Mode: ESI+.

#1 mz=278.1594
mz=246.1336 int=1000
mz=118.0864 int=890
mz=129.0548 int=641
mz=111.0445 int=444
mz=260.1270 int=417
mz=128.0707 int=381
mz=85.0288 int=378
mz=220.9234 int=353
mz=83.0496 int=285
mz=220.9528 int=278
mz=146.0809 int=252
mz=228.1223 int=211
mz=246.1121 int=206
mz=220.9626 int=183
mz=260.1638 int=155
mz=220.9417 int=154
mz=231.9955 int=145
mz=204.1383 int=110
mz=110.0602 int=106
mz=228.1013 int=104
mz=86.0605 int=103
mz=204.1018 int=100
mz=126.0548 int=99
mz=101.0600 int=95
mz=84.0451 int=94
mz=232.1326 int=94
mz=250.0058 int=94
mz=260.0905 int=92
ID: C12H24NO6+; most likely C12H23NO6 as [M+H]+. No structure assigned. Observed at 118 s.
Peak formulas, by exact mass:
- m/z 83.0496 C5H7O+
- m/z 84.0451 C4H6NO+
- m/z 85.0288 C4H5O2+
- m/z 86.0605 C4H8NO+
- m/z 101.0600 C5H9O2+
- m/z 110.0602 C6H8NO+
- m/z 111.0445 C6H7O2+
- m/z 118.0864 C5H12NO2+
- m/z 126.0548 C6H8NO2+
- m/z 128.0707 C6H10NO2+
- m/z 129.0548 C6H9O3+
- m/z 146.0809 C6H12NO3+
- m/z 246.1336 C11H20NO5+ (CH4O lost)

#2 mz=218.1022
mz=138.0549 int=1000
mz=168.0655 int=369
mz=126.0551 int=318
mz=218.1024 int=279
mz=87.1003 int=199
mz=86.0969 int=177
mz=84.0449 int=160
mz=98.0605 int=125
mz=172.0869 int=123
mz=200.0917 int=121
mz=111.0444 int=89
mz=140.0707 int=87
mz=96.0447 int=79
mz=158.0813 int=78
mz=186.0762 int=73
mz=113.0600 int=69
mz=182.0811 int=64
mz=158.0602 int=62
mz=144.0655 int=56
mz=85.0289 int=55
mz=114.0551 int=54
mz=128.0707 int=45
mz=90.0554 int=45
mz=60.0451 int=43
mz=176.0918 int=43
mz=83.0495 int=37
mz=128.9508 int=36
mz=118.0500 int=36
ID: Ion formula C9H16NO5+; adduct and structure open. Likely class: Organooxygen compounds. Observed at 109 s.
Peak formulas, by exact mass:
- m/z 60.0451 C2H6NO+
- m/z 84.0449 C4H6NO+
- m/z 85.0289 C4H5O2+
- m/z 86.0969 C5H12N+
- m/z 90.0554 C3H8NO2+
- m/z 96.0447 C5H6NO+
- m/z 98.0605 C5H8NO+
- m/z 111.0444 C6H7O2+
- m/z 113.0600 C6H9O2+
- m/z 114.0551 C5H8NO2+
- m/z 126.0551 C6H8NO2+ (C3H8O3 lost)
- m/z 128.0707 C6H10NO2+ (C3H6O3 lost)
- m/z 138.0549 C7H8NO2+ (C2H8O3 lost)
- m/z 140.0707 C7H10NO2+ (C2H6O3 lost)
- m/z 144.0655 C6H10NO3+ (C3H6O2 lost)
- m/z 158.0813 C7H12NO3+ (C2H4O2 lost)
- m/z 168.0655 C8H10NO3+ (CH6O2 lost)
- m/z 176.0918 C7H14NO4+ (C2H2O lost)
- m/z 182.0811 C9H12NO3+ (2 H2O lost)
- m/z 186.0762 C8H12NO4+ (CH4O lost)
- m/z 200.0917 C9H14NO4+ (H2O lost)
- m/z 218.1024 C9H16NO5+ precursor

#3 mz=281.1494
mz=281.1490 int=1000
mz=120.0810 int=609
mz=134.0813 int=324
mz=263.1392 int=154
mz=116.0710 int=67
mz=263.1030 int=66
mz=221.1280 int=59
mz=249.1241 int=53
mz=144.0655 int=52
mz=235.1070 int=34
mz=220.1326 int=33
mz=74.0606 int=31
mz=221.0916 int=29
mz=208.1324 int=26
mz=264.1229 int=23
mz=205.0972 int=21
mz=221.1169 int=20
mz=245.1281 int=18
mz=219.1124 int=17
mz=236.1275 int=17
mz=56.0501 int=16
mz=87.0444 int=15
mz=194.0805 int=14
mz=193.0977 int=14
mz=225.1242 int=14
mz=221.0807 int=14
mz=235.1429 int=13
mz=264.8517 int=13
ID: C14H21N2O4+; most likely C14H20N2O4 as [M+H]+. No structure assigned. Observed at 124 s.
Possible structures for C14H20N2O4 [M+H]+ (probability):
- COC(=O)C(NC(=O)C(N)Cc1ccccc1)C(C)O (in silico) (0.21)
- none of these (0.79)
Peak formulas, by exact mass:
- m/z 74.0606 C3H8NO+
- m/z 116.0710 C5H10NO2+
- m/z 120.0810 C8H10N+
- m/z 134.0813 C5H12NO3+
- m/z 144.0655 C6H10NO3+
- m/z 221.0916 C11H13N2O3+ (C3H8O lost)
- m/z 221.1280 C12H17N2O2+ (C2H4O2 lost)
- m/z 249.1241 C13H17N2O3+ (CH4O lost)
- m/z 263.1392 C14H19N2O3+ (H2O lost)
- m/z 281.1490 C14H21N2O4+ precursor

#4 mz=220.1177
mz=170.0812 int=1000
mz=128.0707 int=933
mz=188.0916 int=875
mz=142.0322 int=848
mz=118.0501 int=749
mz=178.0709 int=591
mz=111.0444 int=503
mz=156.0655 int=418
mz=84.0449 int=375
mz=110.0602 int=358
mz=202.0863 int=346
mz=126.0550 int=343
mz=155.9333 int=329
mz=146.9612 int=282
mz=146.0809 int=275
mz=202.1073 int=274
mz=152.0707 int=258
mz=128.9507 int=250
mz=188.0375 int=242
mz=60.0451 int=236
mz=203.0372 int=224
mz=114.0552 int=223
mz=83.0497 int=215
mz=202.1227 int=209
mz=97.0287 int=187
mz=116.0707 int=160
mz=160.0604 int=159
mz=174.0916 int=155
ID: C9H18NO5+; most likely C9H17NO5 as [M+H]+. No structure assigned. Observed at 122 s.
Peak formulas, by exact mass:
- m/z 60.0451 C2H6NO+
- m/z 83.0497 C5H7O+
- m/z 84.0449 C4H6NO+
- m/z 97.0287 C5H5O2+
- m/z 110.0602 C6H8NO+
- m/z 111.0444 C6H7O2+
- m/z 114.0552 C5H8NO2+
- m/z 116.0707 C5H10NO2+
- m/z 118.0501 C4H8NO3+
- m/z 126.0550 C6H8NO2+ (C3H10O3 lost)
- m/z 128.0707 C6H10NO2+ (C3H8O3 lost)
- m/z 146.0809 C6H12NO3+ (C3H6O2 lost)
- m/z 152.0707 C8H10NO2+ (CH8O3 lost)
- m/z 156.0655 C7H10NO3+ (C2H8O2 lost)
- m/z 160.0604 C6H10NO4+ (C3H8O lost)
- m/z 170.0812 C8H12NO3+ (CH6O2 lost)
- m/z 178.0709 C6H12NO5+ (C3H6 lost)
- m/z 188.0916 C8H14NO4+ (CH4O lost)
- m/z 202.1073 C9H16NO4+ (H2O lost)

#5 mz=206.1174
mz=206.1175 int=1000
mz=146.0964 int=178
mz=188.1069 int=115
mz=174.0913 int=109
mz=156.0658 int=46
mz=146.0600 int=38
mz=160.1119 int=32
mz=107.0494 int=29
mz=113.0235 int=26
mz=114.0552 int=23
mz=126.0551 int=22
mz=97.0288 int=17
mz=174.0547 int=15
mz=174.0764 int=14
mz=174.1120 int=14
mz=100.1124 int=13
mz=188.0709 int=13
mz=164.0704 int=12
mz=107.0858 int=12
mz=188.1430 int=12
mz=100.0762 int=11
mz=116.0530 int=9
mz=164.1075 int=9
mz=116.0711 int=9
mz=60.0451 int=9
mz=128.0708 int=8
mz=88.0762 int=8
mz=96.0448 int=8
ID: Ion formula C12H16NO2+; adduct and structure open. Observed at 117 s.
Peak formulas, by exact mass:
- m/z 60.0451 C2H6NO+
- m/z 88.0762 C4H10NO+
- m/z 96.0448 C5H6NO+
- m/z 97.0288 C5H5O2+
- m/z 100.0762 C5H10NO+
- m/z 107.0494 C7H7O+ (C5H9NO lost)
- m/z 107.0858 C8H11+ (C4H5NO2 lost)
- m/z 114.0552 C5H8NO2+ (C7H8 lost)
- m/z 116.0711 C5H10NO2+ (C7H6 lost)
- m/z 126.0551 C6H8NO2+ (C6H8 lost)
- m/z 128.0708 C6H10NO2+ (C6H6 lost)
- m/z 146.0600 C9H8NO+ (C3H8O lost)
- m/z 146.0964 C10H12N+ (C2H4O2 lost)
- m/z 160.1119 C11H14N+ (CH2O2 lost)
- m/z 164.0704 C9H10NO2+ (C3H6 lost)
- m/z 164.1075 C10H14NO+ (C2H2O lost)
- m/z 174.0913 C11H12NO+ (CH4O lost)
- m/z 188.1069 C12H14NO+ (H2O lost)
- m/z 206.1175 C12H16NO2+ precursor

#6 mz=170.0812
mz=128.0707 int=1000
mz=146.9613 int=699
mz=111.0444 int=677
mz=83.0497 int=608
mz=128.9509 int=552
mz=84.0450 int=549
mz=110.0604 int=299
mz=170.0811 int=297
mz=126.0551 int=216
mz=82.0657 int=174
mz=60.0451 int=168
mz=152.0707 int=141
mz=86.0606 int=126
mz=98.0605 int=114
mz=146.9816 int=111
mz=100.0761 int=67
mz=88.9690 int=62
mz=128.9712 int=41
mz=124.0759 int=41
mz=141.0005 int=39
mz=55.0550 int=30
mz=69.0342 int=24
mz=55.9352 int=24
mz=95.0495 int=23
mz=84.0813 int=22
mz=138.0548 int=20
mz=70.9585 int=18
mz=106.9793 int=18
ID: Ion formula C8H12NO3+; adduct and structure open. May be an in-source fragment. Observed at 126 s.
Peak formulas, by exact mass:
- m/z 60.0451 C2H6NO+
- m/z 82.0657 C5H8N+ (C3H4O3 lost)
- m/z 83.0497 C5H7O+ (C3H5NO2 lost)
- m/z 84.0450 C4H6NO+ (C4H6O2 lost)
- m/z 86.0606 C4H8NO+ (C4H4O2 lost)
- m/z 98.0605 C5H8NO+ (C3H4O2 lost)
- m/z 100.0761 C5H10NO+ (C3H2O2 lost)
- m/z 110.0604 C6H8NO+ (C2H4O2 lost)
- m/z 111.0444 C6H7O2+ (C2H5NO lost)
- m/z 124.0759 C7H10NO+ (CH2O2 lost)
- m/z 126.0551 C6H8NO2+ (C2H4O lost)
- m/z 128.0707 C6H10NO2+ (C2H2O lost)
- m/z 152.0707 C8H10NO2+ (H2O lost)
- m/z 170.0811 C8H12NO3+ precursor

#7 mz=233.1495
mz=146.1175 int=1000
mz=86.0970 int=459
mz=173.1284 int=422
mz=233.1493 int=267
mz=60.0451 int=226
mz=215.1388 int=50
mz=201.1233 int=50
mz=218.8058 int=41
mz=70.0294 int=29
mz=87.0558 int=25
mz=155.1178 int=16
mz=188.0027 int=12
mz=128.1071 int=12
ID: Level 3: related to the [M+H]+ ion of Serylleucine, CC(C)CC(NC(=O)C(N)CO)C(=O)O, with +CH2 (+14.0157 Da). 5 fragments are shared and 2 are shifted. So [M+H]+ of C10H20N2O4. Most simply one more CH2 (methylated form or homolog), position undetermined. The formula is firmer than the structure. Observed at 125 s.
Peak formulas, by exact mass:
- m/z 60.0451 C2H6NO+
- m/z 86.0970 C5H12N+
- m/z 87.0558 C3H7N2O+
- m/z 146.1175 C7H16NO2+ (C3H5NO2 lost)
- m/z 155.1178 C8H15N2O+ (C2H6O3 lost)
- m/z 173.1284 C8H17N2O2+ (C2H4O2 lost)
- m/z 201.1233 C9H17N2O3+ (CH4O lost)
- m/z 215.1388 C10H19N2O3+ (H2O lost)
- m/z 233.1493 C10H21N2O4+ precursor

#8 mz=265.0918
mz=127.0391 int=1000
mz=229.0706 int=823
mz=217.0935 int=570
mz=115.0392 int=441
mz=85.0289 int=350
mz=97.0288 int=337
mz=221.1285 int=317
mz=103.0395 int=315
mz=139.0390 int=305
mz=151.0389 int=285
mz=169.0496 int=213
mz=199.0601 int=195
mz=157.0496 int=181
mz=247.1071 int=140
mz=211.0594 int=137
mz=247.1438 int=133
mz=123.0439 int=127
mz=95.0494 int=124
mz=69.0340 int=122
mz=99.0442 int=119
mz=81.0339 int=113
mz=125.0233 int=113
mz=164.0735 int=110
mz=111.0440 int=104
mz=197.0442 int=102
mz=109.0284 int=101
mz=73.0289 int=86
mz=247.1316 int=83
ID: Ion formula C10H17O8+; adduct and structure open. Observed at 101 s.
Peak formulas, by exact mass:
- m/z 69.0340 C4H5O+
- m/z 73.0289 C3H5O2+
- m/z 81.0339 C5H5O+
- m/z 85.0289 C4H5O2+
- m/z 95.0494 C6H7O+
- m/z 97.0288 C5H5O2+
- m/z 99.0442 C5H7O2+
- m/z 103.0395 C4H7O3+
- m/z 109.0284 C6H5O2+
- m/z 111.0440 C6H7O2+
- m/z 115.0392 C5H7O3+
- m/z 123.0439 C7H7O2+
- m/z 125.0233 C6H5O3+
- m/z 127.0391 C6H7O3+
- m/z 139.0390 C7H7O3+
- m/z 151.0389 C8H7O3+
- m/z 157.0496 C7H9O4+
- m/z 169.0496 C8H9O4+ (C2H8O4 lost)
- m/z 197.0442 C9H9O5+ (CH8O3 lost)
- m/z 199.0601 C9H11O5+ (CH6O3 lost)
- m/z 229.0706 C10H13O6+ (2 H2O lost)

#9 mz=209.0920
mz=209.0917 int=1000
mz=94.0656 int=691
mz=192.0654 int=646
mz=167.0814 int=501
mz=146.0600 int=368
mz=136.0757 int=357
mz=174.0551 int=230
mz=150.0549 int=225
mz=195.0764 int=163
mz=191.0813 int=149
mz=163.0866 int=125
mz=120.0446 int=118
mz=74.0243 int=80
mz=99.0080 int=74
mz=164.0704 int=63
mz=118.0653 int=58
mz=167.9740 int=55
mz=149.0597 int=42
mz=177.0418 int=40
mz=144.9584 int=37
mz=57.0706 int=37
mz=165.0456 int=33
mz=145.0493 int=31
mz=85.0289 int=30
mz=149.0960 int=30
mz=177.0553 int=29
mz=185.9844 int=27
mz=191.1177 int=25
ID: [M+H]+ of C10H12N2O3. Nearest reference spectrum Kynurenine, Nc1ccccc1C(=O)CC(N)C(=O)O; the fit is partial, so an isomer is as likely. Observed at 103 s.
Peak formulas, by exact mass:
- m/z 74.0243 C2H4NO2+
- m/z 94.0656 C6H8N+
- m/z 99.0080 C4H3O3+
- m/z 118.0653 C8H8N+ (C2H5NO3 lost)
- m/z 120.0446 C7H6NO+ (C3H7NO2 lost)
- m/z 136.0757 C8H10NO+ (C2H3NO2 lost)
- m/z 146.0600 C9H8NO+ (CH5NO2 lost)
- m/z 150.0549 C8H8NO2+ (C2H5NO lost)
- m/z 163.0866 C9H11N2O+ (CH2O2 lost)
- m/z 164.0704 C9H10NO2+ (CH3NO lost)
- m/z 174.0551 C10H8NO2+ (H2O + NH3 lost)
- m/z 192.0654 C10H10NO3+ (NH3 lost)
- m/z 209.0917 C10H13N2O3+ precursor

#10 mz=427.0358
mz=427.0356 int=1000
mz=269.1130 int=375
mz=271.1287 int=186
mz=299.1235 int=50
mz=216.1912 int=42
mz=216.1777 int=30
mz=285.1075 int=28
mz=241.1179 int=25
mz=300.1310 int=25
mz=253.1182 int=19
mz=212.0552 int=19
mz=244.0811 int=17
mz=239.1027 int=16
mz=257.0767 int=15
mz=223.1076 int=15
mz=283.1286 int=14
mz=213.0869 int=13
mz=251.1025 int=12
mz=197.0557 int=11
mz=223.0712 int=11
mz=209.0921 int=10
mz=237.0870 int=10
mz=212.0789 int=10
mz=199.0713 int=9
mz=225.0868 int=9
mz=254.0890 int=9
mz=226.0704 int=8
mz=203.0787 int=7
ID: Unassigned. Observed at 122 s.

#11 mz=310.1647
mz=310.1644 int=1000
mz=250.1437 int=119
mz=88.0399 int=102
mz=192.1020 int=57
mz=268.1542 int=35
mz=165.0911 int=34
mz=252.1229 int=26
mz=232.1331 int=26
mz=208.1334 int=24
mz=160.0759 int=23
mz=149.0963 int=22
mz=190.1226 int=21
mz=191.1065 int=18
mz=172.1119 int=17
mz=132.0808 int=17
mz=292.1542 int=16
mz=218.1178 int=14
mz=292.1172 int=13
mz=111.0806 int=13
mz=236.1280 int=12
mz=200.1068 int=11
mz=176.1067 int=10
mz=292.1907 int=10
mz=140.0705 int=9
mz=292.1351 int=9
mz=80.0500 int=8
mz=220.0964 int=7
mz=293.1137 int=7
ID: Ion formula C16H24NO5+; adduct and structure open. Observed at 123 s.
Peak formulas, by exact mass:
- m/z 80.0500 C5H6N+
- m/z 88.0399 C3H6NO2+
- m/z 111.0806 C7H11O+
- m/z 132.0808 C9H10N+
- m/z 140.0705 C7H10NO2+
- m/z 149.0963 C10H13O+
- m/z 160.0759 C10H10NO+
- m/z 165.0911 C10H13O2+
- m/z 172.1119 C12H14N+
- m/z 176.1067 C11H14NO+
- m/z 190.1226 C12H16NO+
- m/z 191.1065 C12H15O2+
- m/z 192.1020 C11H14NO2+
- m/z 200.1068 C13H14NO+
- m/z 208.1334 C12H18NO2+
- m/z 218.1178 C13H16NO2+ (C3H8O3 lost)
- m/z 220.0964 C12H14NO3+ (C4H10O2 lost)
- m/z 232.1331 C14H18NO2+ (C2H6O3 lost)
- m/z 236.1280 C13H18NO3+ (C3H6O2 lost)
- m/z 250.1437 C14H20NO3+ (C2H4O2 lost)
- m/z 252.1229 C13H18NO4+ (C3H6O lost)
- m/z 268.1542 C14H22NO4+ (C2H2O lost)
- m/z 292.1542 C16H22NO4+ (H2O lost)
- m/z 310.1644 C16H24NO5+ precursor

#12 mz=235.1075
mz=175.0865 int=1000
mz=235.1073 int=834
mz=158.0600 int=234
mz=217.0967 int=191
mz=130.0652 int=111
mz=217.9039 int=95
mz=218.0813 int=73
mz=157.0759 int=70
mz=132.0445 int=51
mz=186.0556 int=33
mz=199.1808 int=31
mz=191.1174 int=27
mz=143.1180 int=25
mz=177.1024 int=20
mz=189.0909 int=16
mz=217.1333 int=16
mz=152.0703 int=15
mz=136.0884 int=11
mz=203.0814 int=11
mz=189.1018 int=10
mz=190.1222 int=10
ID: C12H15N2O3+; most likely C12H14N2O3 as [M+H]+. No structure assigned. Observed at 116 s.
Possible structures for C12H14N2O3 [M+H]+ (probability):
- COC(=O)C(N)CC1C(=O)Nc2ccccc21 (in silico) (0.15)
- COC(=O)CC1c2ccccc2NC(=O)C1N (0.05)
- COC(=O)C1CC2c3ccccc3NOC2N1 (0.05)
- COC(=O)C1CC2(O)c3ccccc3NC2N1 (0.05)
- none of these (0.70)
Peak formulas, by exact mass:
- m/z 130.0652 C9H8N+
- m/z 132.0445 C8H6NO+
- m/z 157.0759 C10H9N2+ (C2H6O3 lost)
- m/z 158.0600 C10H8NO+ (C2H7NO2 lost)
- m/z 175.0865 C10H11N2O+ (C2H4O2 lost)
- m/z 217.0967 C12H13N2O2+ (H2O lost)
- m/z 218.0813 C12H12NO3+ (NH3 lost)
- m/z 235.1073 C12H15N2O3+ precursor

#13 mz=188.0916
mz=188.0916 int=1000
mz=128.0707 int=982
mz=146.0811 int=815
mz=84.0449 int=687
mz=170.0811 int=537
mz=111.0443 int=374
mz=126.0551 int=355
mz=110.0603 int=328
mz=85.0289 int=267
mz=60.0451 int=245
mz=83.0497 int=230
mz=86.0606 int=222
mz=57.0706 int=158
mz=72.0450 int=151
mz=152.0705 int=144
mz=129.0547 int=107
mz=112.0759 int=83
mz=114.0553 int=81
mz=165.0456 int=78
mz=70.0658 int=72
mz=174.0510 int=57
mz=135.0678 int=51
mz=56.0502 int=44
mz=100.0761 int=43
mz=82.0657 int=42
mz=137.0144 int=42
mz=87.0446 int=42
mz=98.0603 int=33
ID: Ion formula C8H14NO4+; adduct and structure open. May be an in-source fragment. Observed at 105 s.
Peak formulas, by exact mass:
- m/z 56.0502 C3H6N+
- m/z 57.0706 C4H9+
- m/z 60.0451 C2H6NO+
- m/z 70.0658 C4H8N+
- m/z 72.0450 C3H6NO+
- m/z 82.0657 C5H8N+
- m/z 83.0497 C5H7O+
- m/z 84.0449 C4H6NO+
- m/z 85.0289 C4H5O2+
- m/z 86.0606 C4H8NO+
- m/z 87.0446 C4H7O2+
- m/z 100.0761 C5H10NO+ (C3H4O3 lost)
- m/z 110.0603 C6H8NO+ (C2H6O3 lost)
- m/z 111.0443 C6H7O2+ (C2H7NO2 lost)
- m/z 112.0759 C6H10NO+ (C2H4O3 lost)
- m/z 114.0553 C5H8NO2+ (C3H6O2 lost)
- m/z 126.0551 C6H8NO2+ (C2H6O2 lost)
- m/z 128.0707 C6H10NO2+ (C2H4O2 lost)
- m/z 129.0547 C6H9O3+ (C2H5NO lost)
- m/z 146.0811 C6H12NO3+ (C2H2O lost)
- m/z 152.0705 C8H10NO2+ (2 H2O lost)
- m/z 170.0811 C8H12NO3+ (H2O lost)
- m/z 188.0916 C8H14NO4+ precursor

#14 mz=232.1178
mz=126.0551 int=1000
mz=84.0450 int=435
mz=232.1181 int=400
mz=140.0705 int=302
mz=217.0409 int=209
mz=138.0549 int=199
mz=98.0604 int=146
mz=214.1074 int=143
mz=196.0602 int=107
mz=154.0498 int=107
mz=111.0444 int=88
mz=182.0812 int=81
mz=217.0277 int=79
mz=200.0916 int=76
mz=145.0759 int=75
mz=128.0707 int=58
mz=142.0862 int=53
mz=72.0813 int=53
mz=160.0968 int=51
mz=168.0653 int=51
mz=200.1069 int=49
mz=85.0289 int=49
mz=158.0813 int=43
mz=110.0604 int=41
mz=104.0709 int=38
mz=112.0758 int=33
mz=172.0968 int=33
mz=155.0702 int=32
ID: Ion formula C10H18NO5+; adduct and structure open. Observed at 112 s.
Peak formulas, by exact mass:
- m/z 72.0813 C4H10N+
- m/z 84.0450 C4H6NO+
- m/z 85.0289 C4H5O2+
- m/z 98.0604 C5H8NO+
- m/z 110.0604 C6H8NO+
- m/z 111.0444 C6H7O2+
- m/z 126.0551 C6H8NO2+
- m/z 128.0707 C6H10NO2+
- m/z 138.0549 C7H8NO2+ (C3H10O3 lost)
- m/z 140.0705 C7H10NO2+ (C3H8O3 lost)
- m/z 142.0862 C7H12NO2+ (C3H6O3 lost)
- m/z 154.0498 C7H8NO3+ (C3H10O2 lost)
- m/z 158.0813 C7H12NO3+ (C3H6O2 lost)
- m/z 160.0968 C7H14NO3+ (C3H4O2 lost)
- m/z 168.0653 C8H10NO3+ (C2H8O2 lost)
- m/z 182.0812 C9H12NO3+ (CH6O2 lost)
- m/z 200.0916 C9H14NO4+ (CH4O lost)
- m/z 214.1074 C10H16NO4+ (H2O lost)
- m/z 232.1181 C10H18NO5+ precursor

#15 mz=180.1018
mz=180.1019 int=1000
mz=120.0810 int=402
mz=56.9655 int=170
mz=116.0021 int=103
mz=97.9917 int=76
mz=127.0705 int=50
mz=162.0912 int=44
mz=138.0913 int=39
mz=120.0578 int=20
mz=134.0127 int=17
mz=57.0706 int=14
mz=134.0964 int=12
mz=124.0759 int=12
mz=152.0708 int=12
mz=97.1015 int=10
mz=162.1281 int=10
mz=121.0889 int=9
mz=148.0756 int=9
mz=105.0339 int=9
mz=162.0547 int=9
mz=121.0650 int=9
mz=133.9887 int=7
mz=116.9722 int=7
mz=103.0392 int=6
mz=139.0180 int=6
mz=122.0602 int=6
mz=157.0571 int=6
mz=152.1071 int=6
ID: C10H14NO2+; most likely C10H13NO2 as [M+H]+. No structure assigned. Observed at 104 s.
Peak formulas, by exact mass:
- m/z 120.0810 C8H10N+ (C2H4O2 lost)
- m/z 138.0913 C8H12NO+ (C2H2O lost)
- m/z 162.0912 C10H12NO+ (H2O lost)
- m/z 180.1019 C10H14NO2+ precursor

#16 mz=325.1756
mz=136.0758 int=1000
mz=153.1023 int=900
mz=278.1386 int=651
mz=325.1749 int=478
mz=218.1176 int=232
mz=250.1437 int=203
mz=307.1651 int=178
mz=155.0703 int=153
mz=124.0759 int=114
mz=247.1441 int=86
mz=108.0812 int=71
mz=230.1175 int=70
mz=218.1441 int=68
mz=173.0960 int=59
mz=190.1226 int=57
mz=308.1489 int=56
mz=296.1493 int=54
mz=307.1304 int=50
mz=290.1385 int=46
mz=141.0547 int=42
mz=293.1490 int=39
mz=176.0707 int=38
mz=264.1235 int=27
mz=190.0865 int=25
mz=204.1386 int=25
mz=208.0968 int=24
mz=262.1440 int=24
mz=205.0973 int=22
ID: Ion formula C16H25N2O5+; adduct and structure open. Observed at 125 s.
Peak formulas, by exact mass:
- m/z 108.0812 C7H10N+
- m/z 124.0759 C7H10NO+
- m/z 136.0758 C8H10NO+
- m/z 141.0547 C7H9O3+
- m/z 153.1023 C8H13N2O+
- m/z 155.0703 C8H11O3+
- m/z 173.0960 C12H13O+
- m/z 190.1226 C12H16NO+
- m/z 218.1176 C13H16NO2+
- m/z 230.1175 C14H16NO2+ (C2H9NO3 lost)
- m/z 247.1441 C14H19N2O2+ (C2H6O3 lost)
- m/z 250.1437 C14H20NO3+ (C2H5NO2 lost)
- m/z 278.1386 C15H20NO4+ (CH5NO lost)
- m/z 290.1385 C16H20NO4+ (H2O + NH3 lost)
- m/z 296.1493 C15H22NO5+ (CH3N lost)
- m/z 307.1651 C16H23N2O4+ (H2O lost)
- m/z 308.1489 C16H22NO5+ (NH3 lost)
- m/z 325.1749 C16H25N2O5+ precursor

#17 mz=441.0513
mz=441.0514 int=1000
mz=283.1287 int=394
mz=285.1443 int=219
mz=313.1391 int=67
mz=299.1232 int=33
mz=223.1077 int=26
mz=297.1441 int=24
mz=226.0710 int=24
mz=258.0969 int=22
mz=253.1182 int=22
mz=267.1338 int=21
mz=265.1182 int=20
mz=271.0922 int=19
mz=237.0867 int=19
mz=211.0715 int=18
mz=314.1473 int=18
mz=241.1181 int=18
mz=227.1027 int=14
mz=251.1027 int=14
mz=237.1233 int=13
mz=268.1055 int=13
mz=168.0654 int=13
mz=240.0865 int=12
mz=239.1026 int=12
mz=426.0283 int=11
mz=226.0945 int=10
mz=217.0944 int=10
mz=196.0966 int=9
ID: Not annotated. Observed at 105 s.

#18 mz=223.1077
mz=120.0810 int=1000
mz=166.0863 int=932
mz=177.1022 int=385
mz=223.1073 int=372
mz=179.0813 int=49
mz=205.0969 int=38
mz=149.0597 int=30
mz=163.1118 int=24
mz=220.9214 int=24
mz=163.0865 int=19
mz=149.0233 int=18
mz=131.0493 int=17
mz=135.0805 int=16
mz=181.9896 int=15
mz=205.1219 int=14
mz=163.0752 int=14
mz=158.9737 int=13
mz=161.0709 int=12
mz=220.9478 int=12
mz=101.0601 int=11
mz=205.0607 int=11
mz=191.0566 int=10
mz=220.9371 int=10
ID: Level 2: Glycyl-L-phenylalanine | C11H14N2O3 | [M+H]+ | NCC(=O)NC(Cc1ccccc1)C(=O)O. Observed at 110 s.
Peak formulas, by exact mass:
- m/z 120.0810 C8H10N+ phenylalanine immonium
- m/z 131.0493 C9H7O+ (C2H8N2O2 lost)
- m/z 149.0597 C9H9O2+ from *C(Cc1ccccc1)C(=O)O
- m/z 166.0863 C9H12NO2+ from *NC(Cc1ccccc1)C(=O)O
- m/z 177.1022 C10H13N2O+ (CH2O2 lost)
- m/z 205.0969 C11H13N2O2+ (H2O lost)
- m/z 223.1073 C11H15N2O3+ precursor

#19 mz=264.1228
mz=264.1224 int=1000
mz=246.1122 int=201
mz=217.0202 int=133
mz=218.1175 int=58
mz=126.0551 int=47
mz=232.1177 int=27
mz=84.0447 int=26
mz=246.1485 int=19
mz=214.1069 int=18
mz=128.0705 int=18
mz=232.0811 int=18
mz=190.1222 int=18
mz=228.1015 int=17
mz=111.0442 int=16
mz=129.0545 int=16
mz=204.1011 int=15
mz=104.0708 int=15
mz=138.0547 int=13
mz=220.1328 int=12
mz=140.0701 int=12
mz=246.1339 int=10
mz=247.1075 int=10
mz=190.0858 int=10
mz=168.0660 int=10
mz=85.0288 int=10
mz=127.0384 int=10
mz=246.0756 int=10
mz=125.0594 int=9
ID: Ion formula C14H18NO4+; adduct and structure open. Observed at 106 s.
Peak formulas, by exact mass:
- m/z 84.0447 C4H6NO+
- m/z 85.0288 C4H5O2+
- m/z 104.0708 C4H10NO2+
- m/z 111.0442 C6H7O2+
- m/z 125.0594 C7H9O2+
- m/z 126.0551 C6H8NO2+
- m/z 127.0384 C6H7O3+
- m/z 128.0705 C6H10NO2+
- m/z 129.0545 C6H9O3+
- m/z 138.0547 C7H8NO2+
- m/z 140.0701 C7H10NO2+
- m/z 168.0660 C8H10NO3+ (C6H8O lost)
- m/z 190.0858 C11H12NO2+ (C3H6O2 lost)
- m/z 190.1222 C12H16NO+ (C2H2O3 lost)
- m/z 214.1069 C10H16NO4+ (C4H2 lost)
- m/z 218.1175 C13H16NO2+ (CH2O2 lost)
- m/z 220.1328 C13H18NO2+ (CO2 lost)
- m/z 228.1015 C14H14NO2+ (2 H2O lost)
- m/z 246.1122 C14H16NO3+ (H2O lost)
- m/z 264.1224 C14H18NO4+ precursor

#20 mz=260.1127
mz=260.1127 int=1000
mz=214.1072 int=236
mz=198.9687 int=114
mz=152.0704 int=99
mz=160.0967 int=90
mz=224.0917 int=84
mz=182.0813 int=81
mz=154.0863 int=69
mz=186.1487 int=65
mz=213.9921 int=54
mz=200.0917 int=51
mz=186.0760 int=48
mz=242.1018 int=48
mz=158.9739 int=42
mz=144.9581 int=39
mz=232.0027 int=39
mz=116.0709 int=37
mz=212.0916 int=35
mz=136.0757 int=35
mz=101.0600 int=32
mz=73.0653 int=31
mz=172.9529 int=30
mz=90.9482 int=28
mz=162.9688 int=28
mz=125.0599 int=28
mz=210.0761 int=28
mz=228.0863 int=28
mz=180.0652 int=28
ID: C11H18NO6+; most likely C11H17NO6 as [M+H]+. No structure assigned. Observed at 107 s.
Possible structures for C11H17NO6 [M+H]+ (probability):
- O=C(O)CCCC(C(=O)O)N1CCCC1C(=O)O (0.11)
- none of these (0.89)
Peak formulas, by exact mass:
- m/z 73.0653 C4H9O+
- m/z 101.0600 C5H9O2+
- m/z 116.0709 C5H10NO2+
- m/z 125.0599 C7H9O2+
- m/z 136.0757 C8H10NO+
- m/z 152.0704 C8H10NO2+
- m/z 154.0863 C8H12NO2+
- m/z 160.0967 C7H14NO3+
- m/z 180.0652 C9H10NO3+ (C2H8O3 lost)
- m/z 182.0813 C9H12NO3+ (C2H6O3 lost)
- m/z 186.0760 C8H12NO4+ (C3H6O2 lost)
- m/z 200.0917 C9H14NO4+ (C2H4O2 lost)
- m/z 210.0761 C10H12NO4+ (CH6O2 lost)
- m/z 212.0916 C10H14NO4+ (CH4O2 lost)
- m/z 214.1072 C10H16NO4+ (CH2O2 lost)
- m/z 224.0917 C11H14NO4+ (2 H2O lost)
- m/z 228.0863 C10H14NO5+ (CH4O lost)
- m/z 242.1018 C11H16NO5+ (H2O lost)
- m/z 260.1127 C11H18NO6+ precursor

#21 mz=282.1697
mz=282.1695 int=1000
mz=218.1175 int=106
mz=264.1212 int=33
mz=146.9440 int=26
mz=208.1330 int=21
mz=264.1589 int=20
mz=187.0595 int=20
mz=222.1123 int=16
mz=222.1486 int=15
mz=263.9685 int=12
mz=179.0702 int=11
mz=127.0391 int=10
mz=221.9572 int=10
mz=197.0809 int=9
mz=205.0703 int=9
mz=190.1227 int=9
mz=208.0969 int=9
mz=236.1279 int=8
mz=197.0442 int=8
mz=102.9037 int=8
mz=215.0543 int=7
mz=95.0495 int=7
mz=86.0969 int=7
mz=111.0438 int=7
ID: Ion formula C15H24NO4+; adduct and structure open. Observed at 119 s.
Peak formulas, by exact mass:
- m/z 86.0969 C5H12N+
- m/z 95.0495 C6H7O+
- m/z 111.0438 C6H7O2+
- m/z 127.0391 C6H7O3+
- m/z 179.0702 C10H11O3+
- m/z 190.1227 C12H16NO+ (C3H8O3 lost)
- m/z 197.0809 C10H13O4+ (C5H11N lost)
- m/z 208.0969 C11H14NO3+ (C4H10O lost)
- m/z 208.1330 C12H18NO2+ (C3H6O2 lost)
- m/z 218.1175 C13H16NO2+ (C2H8O2 lost)
- m/z 222.1123 C12H16NO3+ (C3H8O lost)
- m/z 222.1486 C13H20NO2+ (C2H4O2 lost)
- m/z 236.1279 C13H18NO3+ (C2H6O lost)
- m/z 282.1695 C15H24NO4+ precursor

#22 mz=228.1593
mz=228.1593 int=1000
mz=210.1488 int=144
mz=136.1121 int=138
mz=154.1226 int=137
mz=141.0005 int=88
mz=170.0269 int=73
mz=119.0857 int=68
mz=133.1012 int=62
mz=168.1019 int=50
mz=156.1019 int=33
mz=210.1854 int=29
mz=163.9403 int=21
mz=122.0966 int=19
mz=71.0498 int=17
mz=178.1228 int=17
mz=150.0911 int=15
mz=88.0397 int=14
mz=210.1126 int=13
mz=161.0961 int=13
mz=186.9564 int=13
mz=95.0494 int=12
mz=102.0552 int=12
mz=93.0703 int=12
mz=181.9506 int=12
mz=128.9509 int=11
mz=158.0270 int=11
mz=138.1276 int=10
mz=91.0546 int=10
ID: C12H22NO3+; most likely C12H21NO3 as [M+H]+. No structure assigned. Observed at 115 s.
Peak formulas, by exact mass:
- m/z 71.0498 C4H7O+
- m/z 88.0397 C3H6NO2+
- m/z 91.0546 C7H7+
- m/z 93.0703 C7H9+
- m/z 95.0494 C6H7O+
- m/z 102.0552 C4H8NO2+
- m/z 119.0857 C9H11+
- m/z 122.0966 C8H12N+
- m/z 133.1012 C10H13+ (C2H9NO3 lost)
- m/z 136.1121 C9H14N+ (C3H8O3 lost)
- m/z 138.1276 C9H16N+ (C3H6O3 lost)
- m/z 150.0911 C9H12NO+ (C3H10O2 lost)
- m/z 154.1226 C9H16NO+ (C3H6O2 lost)
- m/z 156.1019 C8H14NO2+ (C4H8O lost)
- m/z 161.0961 C11H13O+ (CH9NO2 lost)
- m/z 168.1019 C9H14NO2+ (C3H8O lost)
- m/z 178.1228 C11H16NO+ (CH6O2 lost)
- m/z 210.1488 C12H20NO2+ (H2O lost)
- m/z 228.1593 C12H22NO3+ precursor

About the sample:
Study organism: Synechococcus and Environmental
Instrument: Q-Exactive HF
Study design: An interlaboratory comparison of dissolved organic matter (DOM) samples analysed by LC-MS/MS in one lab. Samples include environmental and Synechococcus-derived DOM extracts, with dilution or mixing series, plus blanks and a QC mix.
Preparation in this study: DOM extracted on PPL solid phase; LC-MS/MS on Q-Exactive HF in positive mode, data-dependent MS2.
Sample: method: Q-Exactive HF, positive mode, MS2
Data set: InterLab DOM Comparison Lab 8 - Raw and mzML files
